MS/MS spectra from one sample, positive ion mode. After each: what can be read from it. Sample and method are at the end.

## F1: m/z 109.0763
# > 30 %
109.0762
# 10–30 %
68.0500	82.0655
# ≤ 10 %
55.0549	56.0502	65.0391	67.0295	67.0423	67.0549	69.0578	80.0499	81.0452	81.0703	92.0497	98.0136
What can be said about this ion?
The ion is C6H9N2+. Class: Organonitrogen compounds. tR 10.2 min.
Annotated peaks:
- 55.0549: C4H7+
- 56.0502: C3H6N+
- 65.0391: C5H5+
- 67.0295: C3H3N2+
- 67.0549: C5H7+
- 68.0500: C4H6N+
- 80.0499: C5H6N+
- 81.0452: C4H5N2+
- 82.0655: C5H8N+
- 92.0497: C6H6N+
- 109.0762: precursor

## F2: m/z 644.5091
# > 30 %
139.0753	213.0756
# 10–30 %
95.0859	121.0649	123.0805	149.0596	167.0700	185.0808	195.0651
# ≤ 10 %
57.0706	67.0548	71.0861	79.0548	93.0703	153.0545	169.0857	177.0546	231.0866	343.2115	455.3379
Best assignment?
Likely formula C36H66O8 ([M+NH4]+, ion C36H70NO8+). tR 10.1 min.
Annotated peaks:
- 57.0706: C4H9+
- 67.0548: C5H7+
- 71.0861: C5H11+
- 93.0703: C7H9+
- 95.0859: C7H11+
- 121.0649: C8H9O+
- 123.0805: C8H11O+
- 139.0753: C8H11O2+
- 149.0596: C9H9O2+
- 153.0545: C8H9O3+
- 167.0700: C9H11O3+
- 177.0546: C10H9O3+
- 185.0808: C9H13O4+
- 195.0651: C10H11O4+
- 213.0756: C10H13O5+
- 231.0866: C10H15O6+
- 343.2115: C18H31O6+

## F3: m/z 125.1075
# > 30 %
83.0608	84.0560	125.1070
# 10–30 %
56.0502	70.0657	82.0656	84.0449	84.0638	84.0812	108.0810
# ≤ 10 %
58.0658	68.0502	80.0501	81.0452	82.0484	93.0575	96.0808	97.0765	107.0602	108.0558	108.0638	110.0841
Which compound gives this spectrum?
The ion is C7H13N2+. tR 10.3 min.
Annotated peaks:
- 56.0502: C3H6N+
- 68.0502: C4H6N+
- 70.0657: C4H8N+
- 80.0501: C5H6N+
- 82.0656: C5H8N+
- 83.0608: C4H7N2+
- 84.0812: C5H10N+
- 97.0765: C5H9N2+
- 108.0810: C7H10N+
- 125.1070: precursor

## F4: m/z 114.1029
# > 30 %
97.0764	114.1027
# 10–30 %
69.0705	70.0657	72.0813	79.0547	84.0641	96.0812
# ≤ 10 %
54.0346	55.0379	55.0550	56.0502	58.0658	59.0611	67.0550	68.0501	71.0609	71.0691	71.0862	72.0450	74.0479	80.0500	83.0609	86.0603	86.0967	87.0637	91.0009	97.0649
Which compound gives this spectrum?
The ion is C5H12N3+. tR 10.2 min.
Annotated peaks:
- 54.0346: C3H4N+
- 55.0550: C4H7+
- 56.0502: C3H6N+
- 58.0658: C3H8N+
- 59.0611: C2H7N2+
- 68.0501: C4H6N+
- 70.0657: C4H8N+
- 71.0609: C3H7N2+
- 72.0813: C4H10N+
- 83.0609: C4H7N2+
- 97.0764: C5H9N2+
- 114.1027: precursor

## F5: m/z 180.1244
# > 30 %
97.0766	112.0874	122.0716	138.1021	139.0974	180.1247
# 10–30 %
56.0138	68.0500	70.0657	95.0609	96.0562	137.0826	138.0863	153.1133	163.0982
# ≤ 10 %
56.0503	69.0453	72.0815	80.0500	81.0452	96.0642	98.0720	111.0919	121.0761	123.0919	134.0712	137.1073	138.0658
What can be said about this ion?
The ion is C8H14N5+. tR 10.2 min.
Annotated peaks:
- 56.0503: C3H6N+
- 68.0500: C4H6N+
- 69.0453: C3H5N2+
- 70.0657: C4H8N+
- 72.0815: C4H10N+
- 80.0500: C5H6N+
- 81.0452: C4H5N2+
- 95.0609: C5H7N2+
- 96.0562: C4H6N3+
- 97.0766: C5H9N2+
- 98.0720: C4H8N3+
- 111.0919: C6H11N2+
- 112.0874: C5H10N3+
- 121.0761: C7H9N2+
- 122.0716: C6H8N3+
- 123.0919: C7H11N2+
- 134.0712: C7H8N3+
- 137.0826: C6H9N4+
- 138.1021: C7H12N3+
- 139.0974: C6H11N4+
- 153.1133: C7H13N4+
- 163.0982: C8H11N4+
- 180.1247: precursor

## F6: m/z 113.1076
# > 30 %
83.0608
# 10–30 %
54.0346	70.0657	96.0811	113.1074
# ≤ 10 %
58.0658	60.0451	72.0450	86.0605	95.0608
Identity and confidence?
Likely formula C6H12N2 ([M+H]+, ion C6H13N2+). tR 10.3 min.
Annotated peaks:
- 54.0346: C3H4N+
- 58.0658: C3H8N+
- 70.0657: C4H8N+
- 83.0608: C4H7N2+
- 96.0811: C6H10N+
- 113.1074: precursor

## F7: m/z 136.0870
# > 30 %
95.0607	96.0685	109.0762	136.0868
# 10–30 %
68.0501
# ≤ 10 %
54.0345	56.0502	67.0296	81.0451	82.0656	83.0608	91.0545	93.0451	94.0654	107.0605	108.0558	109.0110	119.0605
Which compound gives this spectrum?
The ion is C7H10N3+. tR 10.2 min.
Annotated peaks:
- 54.0345: C3H4N+
- 56.0502: C3H6N+
- 67.0296: C3H3N2+
- 68.0501: C4H6N+
- 81.0451: C4H5N2+
- 82.0656: C5H8N+
- 83.0608: C4H7N2+
- 93.0451: C5H5N2+
- 94.0654: C6H8N+
- 95.0607: C5H7N2+
- 107.0605: C6H7N2+
- 108.0558: C5H6N3+
- 109.0762: C6H9N2+
- 119.0605: C7H7N2+
- 136.0868: precursor

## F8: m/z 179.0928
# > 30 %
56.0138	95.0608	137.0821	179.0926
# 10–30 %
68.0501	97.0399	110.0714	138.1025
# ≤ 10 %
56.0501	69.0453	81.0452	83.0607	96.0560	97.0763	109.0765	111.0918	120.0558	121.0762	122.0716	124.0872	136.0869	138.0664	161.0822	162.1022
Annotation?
The ion is C8H11N4O+. tR 10.1 min.
Annotated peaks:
- 56.0138: C2H2NO+
- 56.0501: C3H6N+
- 68.0501: C4H6N+
- 69.0453: C3H5N2+
- 81.0452: C4H5N2+
- 83.0607: C4H7N2+
- 95.0608: C5H7N2+
- 96.0560: C4H6N3+
- 97.0399: C4H5N2O+
- 97.0763: C5H9N2+
- 109.0765: C6H9N2+
- 110.0714: C5H8N3+
- 111.0918: C6H11N2+
- 120.0558: C6H6N3+
- 121.0762: C7H9N2+
- 122.0716: C6H8N3+
- 124.0872: C6H10N3+
- 136.0869: C7H10N3+
- 137.0821: C6H9N4+
- 138.0664: C6H8N3O+
- 161.0822: C8H9N4+
- 179.0926: precursor

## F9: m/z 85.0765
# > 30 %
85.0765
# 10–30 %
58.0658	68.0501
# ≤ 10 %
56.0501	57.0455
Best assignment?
The ion is C4H9N2+. tR 10.3 min.
Ranked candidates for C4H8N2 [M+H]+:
- 4-aminobutanenitrile, N#CCCCN (11%)
- 3,4-dihydro-2H-pyrrol-5-amine, NC1=NCCC1 (4%)
- something else (85%)
Annotated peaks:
- 56.0501: C3H6N+
- 57.0455: C2H5N2+
- 58.0658: C3H8N+
- 68.0501: C4H6N+
- 85.0765: precursor

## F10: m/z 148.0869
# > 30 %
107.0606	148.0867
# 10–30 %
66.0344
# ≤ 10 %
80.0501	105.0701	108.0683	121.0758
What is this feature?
The ion is C8H10N3+. tR 10.3 min.
Annotated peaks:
- 66.0344: C4H4N+
- 80.0501: C5H6N+
- 107.0606: C6H7N2+
- 108.0683: C6H8N2+•
- 121.0758: C7H9N2+
- 148.0867: precursor

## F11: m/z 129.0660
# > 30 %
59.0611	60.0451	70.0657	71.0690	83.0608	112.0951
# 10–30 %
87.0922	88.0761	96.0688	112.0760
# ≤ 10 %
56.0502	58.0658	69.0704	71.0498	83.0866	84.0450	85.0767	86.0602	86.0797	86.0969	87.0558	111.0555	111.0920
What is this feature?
The ion is C5H9N2O2+. tR 10.2 min.
Annotated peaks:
- 56.0502: C3H6N+
- 58.0658: C3H8N+
- 59.0611: C2H7N2+
- 60.0451: C2H6NO+
- 70.0657: C4H8N+
- 71.0498: C4H7O+
- 83.0608: C4H7N2+
- 84.0450: C4H6NO+
- 85.0767: C4H9N2+
- 86.0602: C4H8NO+
- 87.0558: C3H7N2O+
- 111.0555: C5H7N2O+

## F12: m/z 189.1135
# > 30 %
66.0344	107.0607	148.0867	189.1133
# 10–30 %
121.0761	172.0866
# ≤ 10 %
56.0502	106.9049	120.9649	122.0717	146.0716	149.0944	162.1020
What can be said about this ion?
The ion is C10H13N4+. tR 10.5 min.
Annotated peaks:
- 66.0344: C4H4N+
- 107.0607: C6H7N2+
- 121.0761: C7H9N2+
- 148.0867: C8H10N3+
- 172.0866: C10H10N3+
- 189.1133: precursor

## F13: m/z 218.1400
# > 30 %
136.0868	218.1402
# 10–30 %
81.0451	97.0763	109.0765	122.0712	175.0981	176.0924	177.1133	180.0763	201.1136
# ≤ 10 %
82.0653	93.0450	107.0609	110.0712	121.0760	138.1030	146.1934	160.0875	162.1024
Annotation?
The ion is C11H16N5+. tR 10.3 min.
Annotated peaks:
- 81.0451: C4H5N2+
- 82.0653: C5H8N+
- 93.0450: C5H5N2+
- 97.0763: C5H9N2+
- 107.0609: C6H7N2+
- 109.0765: C6H9N2+
- 110.0712: C5H8N3+
- 121.0760: C7H9N2+
- 122.0712: C6H8N3+
- 136.0868: C7H10N3+
- 138.1030: C7H12N3+
- 160.0875: C9H10N3+
- 162.1024: C9H12N3+
- 175.0981: C9H11N4+
- 176.0924: C8H10N5+
- 201.1136: C11H13N4+
- 218.1402: precursor

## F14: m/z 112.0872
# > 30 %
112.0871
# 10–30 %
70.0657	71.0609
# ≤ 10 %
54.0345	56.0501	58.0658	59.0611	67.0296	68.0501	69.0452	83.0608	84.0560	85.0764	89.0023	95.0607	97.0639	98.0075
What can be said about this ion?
The ion is C5H10N3+. tR 10.2 min.
Annotated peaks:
- 54.0345: C3H4N+
- 56.0501: C3H6N+
- 58.0658: C3H8N+
- 68.0501: C4H6N+
- 69.0452: C3H5N2+
- 70.0657: C4H8N+
- 71.0609: C3H7N2+
- 83.0608: C4H7N2+
- 84.0560: C3H6N3+
- 85.0764: C4H9N2+
- 95.0607: C5H7N2+
- 112.0871: precursor

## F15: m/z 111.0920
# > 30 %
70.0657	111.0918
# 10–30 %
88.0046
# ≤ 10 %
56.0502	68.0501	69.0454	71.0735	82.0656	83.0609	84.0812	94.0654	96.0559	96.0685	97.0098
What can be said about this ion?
The ion is C6H11N2+. tR 10.3 min.
Annotated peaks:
- 56.0502: C3H6N+
- 68.0501: C4H6N+
- 69.0454: C3H5N2+
- 70.0657: C4H8N+
- 83.0609: C4H7N2+
- 84.0812: C5H10N+
- 94.0654: C6H8N+
- 111.0918: precursor

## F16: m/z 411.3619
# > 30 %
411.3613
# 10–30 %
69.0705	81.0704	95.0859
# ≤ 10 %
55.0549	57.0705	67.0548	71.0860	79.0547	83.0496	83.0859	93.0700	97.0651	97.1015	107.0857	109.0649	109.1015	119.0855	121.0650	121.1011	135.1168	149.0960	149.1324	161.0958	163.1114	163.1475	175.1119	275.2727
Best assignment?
Likely formula C29H46O ([M+H]+, ion C29H47O+). Class: Steroids and steroid derivatives. tR 10.4 min.
Ranked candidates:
- Stigmasta-3,5-dien-7-one, CCC(CCC(C)C1CCC2C3C(=O)C=C4C=CCCC4(C)C3CCC12C)C(C)C as [M+H]+ (27%)
- CCC(CCC(C)C1CCC2C3C(=O)C=C4CC(O)CCC4(C)C3CCC12C)C(C)C as [M+H-H2O]+ (6%)
- Stigmasta-4,6-dien-3-one, CCC(CCC(C)C1CCC2C3C=CC4=CC(=O)CCC4(C)C3CCC12C)C(C)C as [M+H]+ (4%)
- something else (63%)
Annotated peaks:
- 55.0549: C4H7+
- 57.0705: C4H9+
- 67.0548: C5H7+
- 69.0705: C5H9+
- 71.0860: C5H11+
- 79.0547: C6H7+
- 81.0704: C6H9+
- 83.0496: C5H7O+
- 83.0859: C6H11+
- 93.0700: C7H9+
- 95.0859: C7H11+
- 97.0651: C6H9O+
- 97.1015: C7H13+
- 107.0857: C8H11+
- 109.0649: C7H9O+
- 109.1015: C8H13+
- 119.0855: C9H11+
- 121.0650: C8H9O+
- 121.1011: C9H13+
- 135.1168: C10H15+
- 149.0960: C10H13O+
- 149.1324: C11H17+
- 161.0958: C11H13O+
- 163.1114: C11H15O+
- 163.1475: C12H19+
- 175.1119: C12H15O+
- 275.2727: C20H35+
- 411.3613: precursor

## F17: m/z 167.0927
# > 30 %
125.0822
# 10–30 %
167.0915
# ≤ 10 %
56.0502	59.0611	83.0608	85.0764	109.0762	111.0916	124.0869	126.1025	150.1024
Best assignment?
Likely formula C7H10N4O ([M+H]+, ion C7H11N4O+). Class: Organonitrogen compounds. tR 10.4 min.
Ranked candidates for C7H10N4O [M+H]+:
- CC(=O)Nc1nc(C)nc(C)n1 (in silico) (9%)
- CC(=O)Nc1nnc(C)c(C)n1 (in silico) (5%)
- N-(4-amino-2-methylpyrimidin-5-yl)acetamide, CC(=O)Nc1cnc(C)nc1N (4%)
- something else (82%)
Annotated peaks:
- 56.0502: C3H6N+
- 109.0762: C6H9N2+
- 124.0869: C6H10N3+
- 125.0822: C5H9N4+
- 167.0915: precursor

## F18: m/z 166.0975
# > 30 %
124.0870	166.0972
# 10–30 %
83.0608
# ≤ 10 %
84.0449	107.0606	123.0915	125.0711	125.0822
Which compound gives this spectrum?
The ion is C8H12N3O+. tR 10.4 min.
Annotated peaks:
- 83.0608: C4H7N2+
- 84.0449: C4H6NO+
- 107.0606: C6H7N2+
- 123.0915: C7H11N2+
- 124.0870: C6H10N3+
- 125.0711: C6H9N2O+
- 166.0972: precursor

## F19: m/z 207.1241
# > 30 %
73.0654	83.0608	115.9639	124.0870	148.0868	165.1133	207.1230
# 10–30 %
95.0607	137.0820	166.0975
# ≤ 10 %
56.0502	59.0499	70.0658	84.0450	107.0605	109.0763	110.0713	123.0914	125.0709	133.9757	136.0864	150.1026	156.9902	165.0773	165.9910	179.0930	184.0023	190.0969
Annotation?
The ion is C10H15N4O+. tR 10.2 min.
Annotated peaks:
- 56.0502: C3H6N+
- 59.0499: C3H7O+
- 70.0658: C4H8N+
- 73.0654: C4H9O+
- 83.0608: C4H7N2+
- 84.0450: C4H6NO+
- 95.0607: C5H7N2+
- 107.0605: C6H7N2+
- 109.0763: C6H9N2+
- 110.0713: C5H8N3+
- 123.0914: C7H11N2+
- 124.0870: C6H10N3+
- 125.0709: C6H9N2O+
- 136.0864: C7H10N3+
- 137.0820: C6H9N4+
- 148.0868: C8H10N3+
- 150.1026: C8H12N3+
- 165.0773: C7H9N4O+
- 165.1133: C8H13N4+
- 166.0975: C8H12N3O+
- 179.0930: C8H11N4O+
- 190.0969: C10H12N3O+
- 207.1230: precursor

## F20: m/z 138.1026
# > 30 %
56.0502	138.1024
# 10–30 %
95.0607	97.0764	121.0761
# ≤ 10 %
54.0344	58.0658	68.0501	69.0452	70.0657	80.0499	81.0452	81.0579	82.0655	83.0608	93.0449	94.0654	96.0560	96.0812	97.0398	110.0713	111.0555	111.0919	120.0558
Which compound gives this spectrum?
The ion is C7H12N3+. tR 10.2 min.
Annotated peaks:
- 54.0344: C3H4N+
- 56.0502: C3H6N+
- 58.0658: C3H8N+
- 68.0501: C4H6N+
- 69.0452: C3H5N2+
- 70.0657: C4H8N+
- 80.0499: C5H6N+
- 81.0452: C4H5N2+
- 82.0655: C5H8N+
- 83.0608: C4H7N2+
- 93.0449: C5H5N2+
- 94.0654: C6H8N+
- 95.0607: C5H7N2+
- 96.0560: C4H6N3+
- 96.0812: C6H10N+
- 97.0764: C5H9N2+
- 110.0713: C5H8N3+
- 111.0919: C6H11N2+
- 121.0761: C7H9N2+
- 138.1024: precursor

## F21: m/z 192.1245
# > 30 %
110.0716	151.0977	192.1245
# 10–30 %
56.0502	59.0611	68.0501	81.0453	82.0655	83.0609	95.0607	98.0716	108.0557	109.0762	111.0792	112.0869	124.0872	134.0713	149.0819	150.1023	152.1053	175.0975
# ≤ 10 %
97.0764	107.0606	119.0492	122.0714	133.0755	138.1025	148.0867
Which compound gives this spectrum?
The ion is C9H14N5+. tR 10.2 min.
Annotated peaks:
- 56.0502: C3H6N+
- 59.0611: C2H7N2+
- 68.0501: C4H6N+
- 81.0453: C4H5N2+
- 82.0655: C5H8N+
- 83.0609: C4H7N2+
- 95.0607: C5H7N2+
- 97.0764: C5H9N2+
- 98.0716: C4H8N3+
- 107.0606: C6H7N2+
- 108.0557: C5H6N3+
- 109.0762: C6H9N2+
- 110.0716: C5H8N3+
- 112.0869: C5H10N3+
- 122.0714: C6H8N3+
- 124.0872: C6H10N3+
- 133.0755: C8H9N2+
- 134.0713: C7H8N3+
- 138.1025: C7H12N3+
- 148.0867: C8H10N3+
- 149.0819: C7H9N4+
- 150.1023: C8H12N3+
- 151.0977: C7H11N4+
- 152.1053: C7H12N4+•
- 175.0975: C9H11N4+
- 192.1245: precursor

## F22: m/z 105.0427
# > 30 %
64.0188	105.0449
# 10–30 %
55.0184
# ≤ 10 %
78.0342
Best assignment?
The ion is C6H5N2+. tR 10.2 min.
Annotated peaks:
- 64.0188: C4H2N+
- 105.0449: precursor

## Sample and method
MS platform: Q Exactive Plus
Setting: city: Coos Bay
Extract: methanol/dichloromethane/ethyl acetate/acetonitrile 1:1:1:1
State: OR
Material: backyard soil
Method: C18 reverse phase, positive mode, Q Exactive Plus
Project: Universtiy of Oklahoma USA soils 2019
Tags: soil, citizen science
